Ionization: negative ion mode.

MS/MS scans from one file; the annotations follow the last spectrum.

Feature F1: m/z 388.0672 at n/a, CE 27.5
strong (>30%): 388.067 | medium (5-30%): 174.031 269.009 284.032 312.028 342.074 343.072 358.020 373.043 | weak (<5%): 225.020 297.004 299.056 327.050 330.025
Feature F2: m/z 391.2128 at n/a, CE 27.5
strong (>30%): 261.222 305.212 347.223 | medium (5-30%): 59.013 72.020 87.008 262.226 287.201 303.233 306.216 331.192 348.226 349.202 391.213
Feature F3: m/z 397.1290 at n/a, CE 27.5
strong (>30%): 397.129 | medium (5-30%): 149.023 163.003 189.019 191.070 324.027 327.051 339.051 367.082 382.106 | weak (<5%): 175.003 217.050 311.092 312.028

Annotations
F1 (388.0672): C18H14NO9- fits the precursor and fragments; [M-H]- of C18H15NO9. Structure not assigned.
Fragment ions: 174.031: C10H6O3-•; 284.032: C15H8O6-•; 299.056: C16H11O6- (loss of C2H3NO3); 327.050: C17H11O7- (loss of CH3NO2); 330.025: C15H8NO8- (loss of C3H6O); 373.043: C17H11NO9-•; 388.067: C18H14NO9- precursor
F2 (391.2128): Composition C22H31O6-; not identified further. Likely class: Prenol lipids.
Fragment ions: 261.222: C18H29O-; 287.201: C19H27O2-; 303.233: C20H31O2- (loss of C2O4); 305.212: C19H29O3- (loss of C3H2O3); 331.192: C20H27O4- (loss of C2H4O2); 347.223: C21H31O4- (loss of CO2); 349.202: C20H29O5- (loss of C2H2O); 391.213: C22H31O6- precursor
F3 (397.1290): Composition C22H21O7-; not identified further.
Fragment ions: 149.023: C8H5O3-; 191.070: C11H11O3-; 217.050: C12H9O4-; 311.092: C18H15O5- (loss of C4H6O2); 327.051: C17H11O7- (loss of C5H10); 339.051: C18H11O7- (loss of C4H10); 367.082: C20H15O7- (loss of C2H6); 382.106: C21H18O7-•; 397.129: C22H21O7- precursor
